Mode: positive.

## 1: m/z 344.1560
85.0287 / 78% "C4H5O2+"; 87.0444 / 16% "C4H7O2+"; 91.0391 / 11% "C3H7O3+"; 97.0286 / 78% "C5H5O2+"; 99.0443 / 8% "C5H7O2+"; 103.0390 / 5% "C4H7O3+"; 109.0284 / 11% "C6H5O2+"; 111.0443 / 4%; 115.0392 / 35% "C5H7O3+"; 117.0549 / 3%; 127.0392 / 100% "C6H7O3+"; 129.0546 / 3%; 133.0498 / 37% "C5H9O4+"; 141.0556 / 3%; 145.0499 / 70% "C6H9O4+"; 163.0605 / 32% "C6H11O5+"; 169.0496 / 5% "C8H9O4+"; 223.0606 / 4%; 241.0716 / 9% "C11H13O6+"; 259.0815 / 8% "C11H15O7+ (loss of CH11NO3)"; 295.1024 / 7% "C11H19O9+ (loss of CH7NO)"; 326.0829 / 4%
Annotation?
Likely formula C12H22O10 ([M+NH4]+, ion C12H26NO10+). Class: Organooxygen compounds. RT = 0.9 min

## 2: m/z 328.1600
75.0444 / 45% "C3H7O2+"; 83.0495 / 21% "C5H7O+"; 85.0286 / 54% "C4H5O2+"; 87.0443 / 59% "C4H7O2+"; 97.0286 / 100% "C5H5O2+"; 99.0443 / 17% "C5H7O2+"; 101.0598 / 16% "C5H9O2+"; 111.0442 / 35% "C6H7O2+"; 115.0392 / 73% "C5H7O3+"; 117.0546 / 12% "C5H9O3+"; 127.0392 / 10% "C6H7O3+"; 129.0548 / 41% "C6H9O3+"; 133.0497 / 32% "C5H9O4+"; 147.0655 / 33% "C6H11O4+"; 155.0340 / 9% "C7H7O4+"; 159.0653 / 8% "C7H11O4+"; 169.0501 / 38% "C8H9O4+"; 211.0612 / 12% "C10H11O5+"; 225.0760 / 19% "C11H13O5+"; 243.0867 / 22% "C11H15O6+ (loss of CH11NO3)"; 261.0973 / 8% "C11H17O7+ (loss of CH9NO2)"; 279.1080 / 11% "C11H19O8+ (loss of CH7NO)"
Which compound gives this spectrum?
Likely formula C12H22O9 ([M+NH4]+, ion C12H26NO9+). Class: Organooxygen compounds. RT = 1.0 min

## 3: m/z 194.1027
75.0444 / 5% "C3H7O2+"; 81.0338 / 9% "C5H5O+"; 85.0286 / 44% "C4H5O2+"; 87.0443 / 3%; 97.0286 / 14% "C5H5O2+ (loss of C2H11NO3)"; 99.0442 / 25% "C5H7O2+ (loss of C2H9NO3)"; 101.0236 / 4% "C4H5O3+ (loss of C3H11NO2)"; 107.0493 / 4%; 109.0287 / 3%; 113.0598 / 4%; 115.0394 / 3%; 127.0392 / 100% "C6H7O3+ (loss of CH9NO2)"; 129.0548 / 6% "C6H9O3+ (loss of CH7NO2)"; 135.0442 / 61%; 141.0550 / 5% "C7H9O3+ (loss of 2 H2O + NH3)"; 145.0498 / 30% "C6H9O4+ (loss of CH7NO)"; 159.0655 / 15% "C7H11O4+ (loss of H2O + NH3)"; 171.0266 / 4%; 176.0700 / 3%; 176.1070 / 6%; 177.0761 / 7% "C7H13O5+ (loss of NH3)"; 194.1032 / 23% "C7H16NO5+ (precursor)"
What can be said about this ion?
Likely formula C7H12O5 ([M+NH4]+, ion C7H16NO5+). RT = 1.0 min

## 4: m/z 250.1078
84.0447 / 9% "C4H6NO+"; 85.0287 / 4% "C4H5O2+"; 98.0602 / 6% "C5H8NO+"; 110.0600 / 3% "C6H8NO+"; 111.0442 / 3% "C6H7O2+"; 126.0552 / 15% "C6H8NO2+"; 128.0709 / 3% "C6H10NO2+"; 138.0552 / 9% "C7H8NO2+"; 140.0709 / 7% "C7H10NO2+"; 141.0548 / 4% "C7H9O3+"; 158.0813 / 5% "C7H12NO3+ (loss of C6H4O)"; 168.0657 / 4% "C8H10NO3+ (loss of C5H6O)"; 182.0816 / 11% "C9H12NO3+ (loss of C4H4O)"; 186.0755 / 3% "C8H12NO4+ (loss of C5H4)"; 200.0922 / 10% "C9H14NO4+ (loss of C4H2)"; 204.1023 / 7% "C12H14NO2+ (loss of CH2O2)"; 206.1179 / 4% "C12H16NO2+ (loss of CO2)"; 218.1026 / 9%; 227.0352 / 3%; 232.0976 / 14% "C13H14NO3+ (loss of H2O)"; 232.1346 / 4%; 250.1070 / 100% "C13H16NO4+ (precursor)"
Annotation?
Composition C13H16NO4+; not identified further. RT = 1.1 min

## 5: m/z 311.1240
85.0286 / 2% "C4H5O2+"; 86.0967 / 40% "C5H12N+"; 123.0799 / 2% "C8H11O+"; 140.0708 / 2% "C7H10NO2+"; 152.0706 / 4% "C8H10NO2+"; 161.0961 / 4% "C11H13O+"; 177.0912 / 2% "C11H13O2+"; 198.0760 / 5% "C9H12NO4+"; 203.1198 / 2%; 206.0818 / 2% "C11H12NO3+"; 232.0979 / 2% "C13H14NO3+ (loss of CH5NO3)"; 247.1109 / 7%; 249.1240 / 4% "C13H17N2O3+ (loss of CH2O3)"; 251.1039 / 4% "C12H15N2O4+ (loss of C2H4O2)"; 265.1204 / 8%; 266.1028 / 4% "C13H16NO5+ (loss of CH3NO)"; 267.1347 / 2% "C13H19N2O4+ (loss of CO2)"; 275.1032 / 14% "C14H15N2O4+ (loss of 2 H2O)"; 293.1135 / 34% "C14H17N2O5+ (loss of H2O)"; 293.1544 / 9%; 294.0970 / 8% "C14H16NO6+ (loss of NH3)"; 311.1243 / 100% "C14H19N2O6+ (precursor)"
Which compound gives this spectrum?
Likely formula C14H18N2O6 ([M+H]+, ion C14H19N2O6+). RT = 1.4 min

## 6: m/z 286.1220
110.0602 / 4% "C6H8NO+"; 123.0919 / 16% "C7H11N2+"; 140.0819 / 5% "C6H10N3O+"; 152.1187 / 8% "C8H14N3+"; 154.0568 / 6%; 156.0726 / 6%; 157.0797 / 6% "C7H13N2S+"; 169.0797 / 81% "C8H13N2S+"; 184.0908 / 6% "C8H14N3S+"; 188.1438 / 5%; 198.1054 / 6% "C9H16N3S+ (loss of C3H4O3)"; 200.1220 / 15% "C9H18N3S+ (loss of C3H2O3)"; 213.0697 / 25% "C9H13N2O2S+ (loss of C3H7NO)"; 226.1436 / 6% "C12H20NO3+ (loss of N2S)"; 240.0872 / 4%; 240.1187 / 4%; 242.1326 / 20% "C11H20N3OS+ (loss of CO2)"; 244.1118 / 45% "C10H18N3O2S+ (loss of C2H2O)"; 268.0810 / 6%; 268.1155 / 5%; 268.1560 / 5%; 286.1217 / 100% "C12H20N3O3S+ (precursor)"
Annotation?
Likely formula C12H19N3O3S ([M+H]+, ion C12H20N3O3S+). RT = 1.7 min.
Structure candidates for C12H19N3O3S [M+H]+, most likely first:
- CSc1c(CC(C(=O)[O-])N(C)C(C)=O)[n+](C)cn1C (in silico): 20%
- something else: 80%

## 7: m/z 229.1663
86.0602 / 3%; 95.0852 / 2%; 97.0760 / 2%; 98.0599 / 2%; 114.1028 / 13% "C5H12N3+"; 115.0868 / 10% "C5H11N2O+"; 116.0704 / 2%; 127.1232 / 30% "C7H15N2+"; 128.1072 / 50% "C7H14NO+"; 137.0238 / 3%; 141.0549 / 9%; 145.1340 / 2%; 151.0392 / 5%; 156.1134 / 3%; 165.0552 / 2%; 169.1450 / 3%; 170.1292 / 78% "C8H16N3O+ (loss of C2H5NO)"; 171.1134 / 3%; 183.0293 / 2%; 187.1557 / 15% "C8H19N4O+ (loss of C2H2O)"; 211.0245 / 2%; 229.1667 / 100% "C10H21N4O2+ (precursor)"
What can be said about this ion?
Likely formula C10H20N4O2 ([M+H]+, ion C10H21N4O2+). Class: Carboxylic acids and derivatives. RT = 1.8 min

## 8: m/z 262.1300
82.0654 / 9% "C5H8N+"; 97.0649 / 9% "C6H9O+"; 98.0603 / 10% "C5H8NO+"; 102.0553 / 11% "C4H8NO2+"; 125.0601 / 12% "C7H9O2+"; 126.0552 / 100% "C6H8NO2+"; 130.0866 / 13% "C6H12NO2+"; 142.0499 / 20% "C6H8NO3+"; 150.0553 / 18% "C8H8NO2+"; 152.0712 / 22% "C8H10NO2+"; 153.0549 / 14% "C8H9O3+"; 157.0865 / 14% "C8H13O3+"; 168.0658 / 53% "C8H10NO3+ (loss of C3H10O3)"; 170.0816 / 18% "C8H12NO3+ (loss of C3H8O3)"; 172.0976 / 10% "C8H14NO3+ (loss of C3H6O3)"; 186.0762 / 9% "C8H12NO4+ (loss of C3H8O2)"; 188.0923 / 10% "C8H14NO4+ (loss of C3H6O2)"; 192.1020 / 9%; 202.1076 / 12% "C9H16NO4+ (loss of C2H4O2)"; 212.0923 / 10% "C10H14NO4+ (loss of CH6O2)"; 220.1185 / 44% "C9H18NO5+ (loss of C2H2O)"; 244.1354 / 22%
Annotation?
Composition C11H20NO6+; not identified further. RT = 1.9 min

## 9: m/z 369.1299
140.1071 / 10% "C8H14NO+"; 168.0659 / 4% "C8H10NO3+"; 189.0911 / 5% "C12H13O2+"; 247.1073 / 9% "C13H15N2O3+"; 259.0977 / 4% "C15H15O4+"; 261.1243 / 5% "C14H17N2O3+"; 289.1171 / 4%; 291.0969 / 16% "C14H15N2O5+ (loss of C2H6O3)"; 305.1109 / 14% "C12H19NO8+•"; 306.0979 / 11% "C15H16NO6+ (loss of CH5NO2)"; 307.1291 / 10% "C15H19N2O5+ (loss of CH2O3)"; 319.0932 / 14% "C15H15N2O6+ (loss of CH6O2)"; 323.1245 / 16% "C15H19N2O6+ (loss of CH2O2)"; 333.1060 / 26%; 334.0942 / 13% "C16H16NO7+ (loss of H2O + NH3)"; 334.1323 / 5%; 337.1015 / 12%; 351.1183 / 83% "C16H19N2O7+ (loss of H2O)"; 351.1572 / 14%; 352.1022 / 18% "C16H18NO8+ (loss of NH3)"; 352.1518 / 7%; 369.1284 / 100% "C16H21N2O8+ (precursor)"
Identity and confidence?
Composition C16H21N2O8+; not identified further. RT = 1.9 min

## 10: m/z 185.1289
82.0655 / 100% "C5H8N+"; 84.9600 / 10%; 87.0443 / 3%; 95.0859 / 2%; 97.0651 / 2%; 99.0919 / 81% "C5H11N2+ (loss of C4H6O2)"; 100.0759 / 6% "C5H10NO+ (loss of C4H7NO)"; 111.0445 / 3%; 125.0599 / 7% "C7H9O2+ (loss of C2H8N2)"; 125.0710 / 15% "C6H9N2O+ (loss of C3H8O)"; 125.1076 / 7% "C7H13N2+ (loss of C2H4O2)"; 126.0917 / 20% "C7H12NO+ (loss of C2H5NO)"; 139.0392 / 3%; 139.0756 / 2%; 143.1185 / 3%; 143.9973 / 2%; 167.0708 / 5%; 167.1184 / 26% "C9H15N2O+ (loss of H2O)"; 185.1282 / 15% "C9H17N2O2+ (precursor)"
Annotation?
Composition C9H17N2O2+; not identified further. RT = 2.1 min

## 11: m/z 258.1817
96.0810 / 10% "C6H10N+"; 98.0604 / 2%; 100.0758 / 6% "C5H10NO+"; 110.0604 / 2%; 111.0443 / 5% "C6H7O2+"; 114.0917 / 100% "C6H12NO+"; 128.0710 / 17% "C6H10NO2+"; 131.1183 / 8% "C6H15N2O+"; 178.1233 / 3%; 194.0825 / 2%; 206.1183 / 9%; 213.1599 / 3%; 224.1290 / 13%; 226.1803 / 4%; 240.0871 / 3%; 240.1252 / 3%; 241.1552 / 36% "C12H21N2O3+ (loss of NH3)"
Identity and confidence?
Likely formula C12H23N3O3 ([M+H]+, ion C12H24N3O3+). Class: Fatty Acyls. RT = 2.1 min.
Structure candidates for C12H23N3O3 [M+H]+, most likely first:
- NC(=O)CCCCCNC(=O)CCCCC(N)=O (in silico): 18%
- something else: 82%

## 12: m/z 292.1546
96.0808 / 2% "C6H10N+"; 97.0650 / 1% "C6H9O+"; 122.0602 / 2% "C7H8NO+"; 124.0397 / 2% "C6H6NO2+"; 124.0761 / 2% "C7H10NO+"; 138.0553 / 3% "C7H8NO2+"; 150.0553 / 2% "C8H8NO2+"; 162.0914 / 2% "C10H12NO+"; 168.0663 / 2% "C8H10NO3+"; 175.0872 / 2%; 176.1436 / 2% "C12H18N+"; 228.1398 / 1% "C15H18NO+ (loss of CH2O2 + H2O)"; 246.1104 / 2%; 246.1508 / 1%; 248.1295 / 1% "C14H18NO3+ (loss of C2H4O)"; 256.1343 / 2% "C16H18NO2+ (loss of 2 H2O)"; 274.1098 / 4%; 274.1450 / 8% "C16H20NO3+ (loss of H2O)"; 274.1805 / 1%; 275.1043 / 1%; 275.1407 / 1%; 292.1555 / 100% "C16H22NO4+ (precursor)"
What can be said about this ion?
Composition C16H22NO4+; not identified further. RT = 2.2 min

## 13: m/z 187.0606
113.0598 / 2%; 114.0916 / 28%; 127.0392 / 100% "C6H7O3+ (loss of C2H4O2)"; 141.0548 / 5% "C7H9O3+ (loss of CH2O2)"; 155.0342 / 3%; 169.0499 / 23% "C8H9O4+ (loss of H2O)"; 187.0607 / 3% "C8H11O5+ (precursor)"
Annotation?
Likely formula C8H10O5 ([M+H]+, ion C8H11O5+). RT = 2.2 min.
Structure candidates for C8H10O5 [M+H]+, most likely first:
- methyl 2-(3-methoxy-5-oxo-2H-furan-2-yl)acetate, COC(=O)CC1OC(=O)C=C1OC: 17%
- Kjellmanianone, COC(=O)C1(O)CC(OC)=CC1=O: 10%
- COC(=O)C1CC(OC)=CC(=O)O1 (in silico): 4%
- methyl 2-(4-hydroxy-3-methyl-5-oxo-2H-furan-2-yl)acetate, COC(=O)CC1OC(=O)C(O)=C1C: 4%
- something else: 65%

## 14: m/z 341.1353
152.0711 / 16% "C8H10NO2+"; 163.0755 / 12% "C10H11O2+"; 187.1123 / 12% "C13H15O+"; 189.0919 / 14% "C12H13O2+"; 234.1141 / 15%; 259.0974 / 13%; 262.1075 / 11% "C14H16NO4+ (loss of CH5NO3)"; 263.1005 / 11%; 277.1212 / 21%; 278.1044 / 16%; 281.1125 / 14% "C13H17N2O5+ (loss of C2H4O2)"; 288.0872 / 12% "C15H14NO5+ (loss of 2 H2O + NH3)"; 291.0974 / 13% "C14H15N2O5+ (loss of CH6O2)"; 295.1273 / 19%; 296.1139 / 12% "C14H18NO6+ (loss of CH3NO)"; 305.1112 / 30%; 306.0970 / 23% "C15H16NO6+ (loss of H2O + NH3)"; 309.1087 / 17% "C14H17N2O6+ (loss of CH4O)"; 323.1239 / 73% "C15H19N2O6+ (loss of H2O)"; 323.1620 / 31%; 324.1097 / 48% "C15H18NO7+ (loss of NH3)"; 341.1357 / 100% "C15H21N2O7+ (precursor)"
Annotation?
Composition C15H21N2O7+; not identified further. RT = 2.3 min

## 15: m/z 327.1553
180.1024 / 5% "C10H14NO2+"; 189.0917 / 4% "C12H13O2+"; 195.1134 / 6% "C10H15N2O2+"; 209.1288 / 8% "C11H17N2O2+"; 223.1086 / 3% "C11H15N2O3+"; 223.1443 / 11% "C12H19N2O2+"; 253.1189 / 18% "C12H17N2O4+ (loss of C3H6O2)"; 263.0940 / 3%; 264.0872 / 4% "C13H14NO5+ (loss of C2H9NO)"; 265.1552 / 3% "C14H21N2O3+ (loss of CH2O3)"; 267.0973 / 5% "C12H15N2O5+ (loss of C3H8O)"; 268.1422 / 29% "C13H20N2O4+•"; 281.1126 / 4% "C13H17N2O5+ (loss of C2H6O)"; 291.0935 / 4%; 291.1319 / 4%; 292.0824 / 3%; 292.1205 / 4%; 309.1072 / 10%; 309.1447 / 14% "C15H21N2O5+ (loss of H2O)"; 310.0931 / 4%; 310.1312 / 6%; 327.1568 / 100% "C15H23N2O6+ (precursor)"
What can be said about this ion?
Best ion formula, uncertain: C15H23N2O6+. RT = 2.4 min

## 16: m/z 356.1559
83.0131 / 4%; 83.0495 / 4% "C5H7O+"; 85.0287 / 4%; 87.0443 / 7% "C4H7O2+"; 99.0442 / 6% "C5H7O2+"; 101.0235 / 10% "C4H5O3+"; 101.0599 / 3%; 111.0079 / 18% "C5H3O3+"; 111.0443 / 100% "C6H7O2+"; 113.0598 / 3%; 115.0392 / 5% "C5H7O3+"; 129.0549 / 5% "C6H9O3+"; 133.0498 / 5% "C5H9O4+"; 143.0342 / 53% "C6H7O4+"; 157.0500 / 4%; 181.0501 / 6% "C9H9O4+"; 271.0815 / 7% "C12H15O7+ (loss of CH11NO3)"; 282.1708 / 3%; 289.0917 / 4%; 321.1031 / 4%; 338.1271 / 4%; 339.1111 / 4%
What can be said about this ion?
Likely formula C13H22O10 ([M+NH4]+, ion C13H26NO10+). Class: Organooxygen compounds. RT = 2.5 min

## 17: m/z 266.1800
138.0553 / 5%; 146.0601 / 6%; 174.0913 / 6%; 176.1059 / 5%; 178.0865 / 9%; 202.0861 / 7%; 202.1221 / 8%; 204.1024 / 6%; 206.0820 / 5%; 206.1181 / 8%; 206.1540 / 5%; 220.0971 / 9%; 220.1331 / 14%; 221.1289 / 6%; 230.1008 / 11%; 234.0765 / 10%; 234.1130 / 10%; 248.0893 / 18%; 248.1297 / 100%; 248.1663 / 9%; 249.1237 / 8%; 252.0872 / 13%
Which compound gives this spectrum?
Not annotated. RT = 2.7 min

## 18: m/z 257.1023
81.0338 / 30% "C5H5O+"; 95.0493 / 19% "C6H7O+"; 103.0392 / 21% "C4H7O3+"; 107.0493 / 23% "C7H7O+"; 109.0286 / 8% "C6H5O2+"; 111.0442 / 5% "C6H7O2+"; 115.0392 / 21% "C5H7O3+"; 123.0442 / 100% "C7H7O2+"; 136.0760 / 24%; 141.0548 / 29% "C7H9O3+"; 147.0808 / 13% "C10H11O+"; 151.0392 / 33% "C8H7O3+"; 155.0706 / 23% "C8H11O3+"; 169.0498 / 22% "C8H9O4+ (loss of C4H8O2)"; 175.0756 / 22% "C11H11O2+ (loss of CH6O4)"; 179.0702 / 6% "C10H11O3+ (loss of C2H6O3)"; 183.0655 / 21% "C9H11O4+ (loss of C3H6O2)"; 193.0845 / 5%; 197.0809 / 49% "C10H13O4+ (loss of C2H4O2)"; 211.1449 / 5%; 225.0760 / 43% "C11H13O5+ (loss of CH4O)"; 257.1020 / 43% "C12H17O6+ (precursor)"
Best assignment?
Composition C12H17O6+; not identified further. RT = 2.8 min

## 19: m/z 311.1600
124.0757 / 4% "C7H10NO+"; 163.1120 / 3% "C11H15O+"; 165.1026 / 8% "C9H13N2O+"; 177.0907 / 4% "C11H13O2+"; 219.1028 / 3% "C13H15O3+ (loss of C2H8N2O2)"; 237.1246 / 4% "C12H17N2O3+ (loss of C3H6O2)"; 248.0918 / 4% "C13H14NO4+ (loss of C2H9NO)"; 249.1602 / 8% "C14H21N2O2+ (loss of CH2O3)"; 251.1048 / 4%; 261.1232 / 7% "C14H17N2O3+ (loss of CH6O2)"; 265.1184 / 5% "C13H17N2O4+ (loss of C2H6O)"; 265.1552 / 7% "C14H21N2O3+ (loss of CH2O2)"; 275.1392 / 20% "C15H19N2O3+ (loss of 2 H2O)"; 276.0902 / 3%; 276.1207 / 3%; 279.0985 / 3%; 279.1345 / 8% "C14H19N2O4+ (loss of CH4O)"; 293.1127 / 14%; 293.1496 / 21% "C15H21N2O4+ (loss of H2O)"; 294.0977 / 5%; 294.1344 / 6% "C15H20NO5+ (loss of NH3)"; 311.1608 / 100% "C15H23N2O5+ (precursor)"
Annotation?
Composition C15H23N2O5+; not identified further. Another ion of the same compound would help confirm this. RT = 2.9 min

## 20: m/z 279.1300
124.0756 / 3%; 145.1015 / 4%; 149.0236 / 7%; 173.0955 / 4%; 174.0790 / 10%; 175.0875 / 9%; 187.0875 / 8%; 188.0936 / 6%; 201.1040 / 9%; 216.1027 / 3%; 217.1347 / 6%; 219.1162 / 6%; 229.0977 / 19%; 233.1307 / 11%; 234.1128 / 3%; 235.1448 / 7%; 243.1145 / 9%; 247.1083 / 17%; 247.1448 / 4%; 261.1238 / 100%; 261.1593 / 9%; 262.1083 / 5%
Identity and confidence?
Not annotated. RT = 3.0 min

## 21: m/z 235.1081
94.0653 / 2%; 130.0653 / 18% "C9H8N+"; 132.0446 / 9% "C8H6NO+"; 157.0764 / 11% "C10H9N2+ (loss of C2H6O3)"; 158.0603 / 40% "C10H8NO+ (loss of C2H7NO2)"; 175.0870 / 100% "C10H11N2O+ (loss of C2H4O2)"; 186.0555 / 3%; 217.0981 / 12% "C12H13N2O2+ (loss of H2O)"; 217.1336 / 4%; 218.0817 / 8% "C12H12NO3+ (loss of NH3)"; 235.1084 / 36% "C12H15N2O3+ (precursor)"
Which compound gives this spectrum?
Likely formula C12H14N2O3 ([M+H]+, ion C12H15N2O3+). RT = 3.0 min.
Structure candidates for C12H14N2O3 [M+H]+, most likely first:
- COC(=O)C(N)CC1C(=O)Nc2ccccc21 (in silico): 15%
- COC(=O)CC1c2ccccc2NC(=O)C1N: 5%
- COC(=O)C1CC2c3ccccc3NOC2N1: 5%
- COC(=O)C1CC2(O)c3ccccc3NC2N1: 5%
- something else: 70%

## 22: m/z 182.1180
96.0445 / 3%; 136.0757 / 3%; 140.0706 / 2%; 149.0839 / 3%; 154.0863 / 3%; 164.1073 / 100% "C10H14NO+ (loss of H2O)"; 182.1177 / 45% "C10H16NO2+ (precursor)"
Identity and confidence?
Likely formula C10H15NO2 ([M+H]+, ion C10H16NO2+). RT = 3.1 min

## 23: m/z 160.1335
79.0545 / 18% "C6H7+ (loss of C2H11NO2)"; 81.0702 / 10% "C6H9+ (loss of C2H9NO2)"; 83.0494 / 3%; 83.0858 / 49% "C6H11+ (loss of C2H7NO2)"; 86.0602 / 8% "C4H8NO+ (loss of C4H10O)"; 97.1014 / 100% "C7H13+ (loss of CH5NO2)"; 100.0758 / 4%; 100.1122 / 8% "C6H14N+ (loss of C2H4O2)"; 107.0857 / 29% "C8H11+ (loss of 2 H2O + NH3)"; 125.0963 / 66% "C8H13O+ (loss of H2O + NH3)"; 142.1229 / 17% "C8H16NO+ (loss of H2O)"; 143.1069 / 7% "C8H15O2+ (loss of NH3)"; 160.1331 / 3% "C8H18NO2+ (precursor)"
Which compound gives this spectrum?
Composition C8H18NO2+; not identified further. RT = 3.1 min

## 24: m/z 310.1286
124.0758 / 7% "C7H10NO+"; 162.0912 / 8% "C10H12NO+"; 174.1279 / 18% "C12H16N+"; 218.0821 / 7% "C12H12NO3+ (loss of C3H8O3)"; 218.1176 / 18% "C13H16NO2+ (loss of C2H4O4)"; 228.1018 / 8% "C14H14NO2+ (loss of CH6O4)"; 232.0962 / 12% "C13H14NO3+ (loss of C2H6O3)"; 246.1130 / 25% "C14H16NO3+ (loss of CH2O2 + H2O)"; 248.1283 / 14% "C14H18NO3+ (loss of CH2O3)"; 250.1053 / 10%; 260.0896 / 8%; 261.0872 / 10%; 264.1236 / 18% "C14H18NO4+ (loss of CH2O2)"; 274.0721 / 15%; 274.1082 / 28% "C15H16NO4+ (loss of 2 H2O)"; 278.1033 / 17% "C14H16NO5+ (loss of CH4O)"; 292.0822 / 28%; 292.1188 / 69% "C15H18NO5+ (loss of H2O)"; 292.1556 / 20%; 293.1177 / 10%; 293.1468 / 9%; 310.1295 / 100% "C15H20NO6+ (precursor)"
Best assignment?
Composition C15H20NO6+; not identified further. RT = 3.2 min

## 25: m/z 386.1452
83.0494 / 53% "C5H7O+"; 87.0443 / 97% "C4H7O2+"; 111.0443 / 70% "C6H7O2+"; 113.0598 / 26% "C6H9O2+"; 201.0912 / 26% "C13H13O2+"; 215.1080 / 29% "C14H15O2+"; 259.0970 / 30% "C15H15O4+"; 287.0916 / 33% "C16H15O5+ (loss of CH9NO4)"; 287.1281 / 42%; 305.1023 / 69% "C16H17O6+ (loss of CH7NO3)"; 305.1381 / 38%; 315.1233 / 26%; 323.1132 / 52% "C16H19O7+ (loss of CH5NO2)"; 333.0971 / 63% "C17H17O7+ (loss of 2 H2O + NH3)"; 333.1339 / 62%; 350.1260 / 29%; 351.1083 / 100% "C17H19O8+ (loss of H2O + NH3)"; 351.1457 / 73%; 368.1320 / 29%; 369.1155 / 65%; 369.1629 / 27%; 386.1482 / 27% "C17H24NO9+ (precursor)"
What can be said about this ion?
Likely formula C17H20O9 ([M+NH4]+, ion C17H24NO9+). RT = 3.3 min

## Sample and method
Source given for the study: environmental samples
Mass spectrometer: Q Exactive
Setting: coral reef, Moorea
Extract: solid-phase extraction (PPL)
Material: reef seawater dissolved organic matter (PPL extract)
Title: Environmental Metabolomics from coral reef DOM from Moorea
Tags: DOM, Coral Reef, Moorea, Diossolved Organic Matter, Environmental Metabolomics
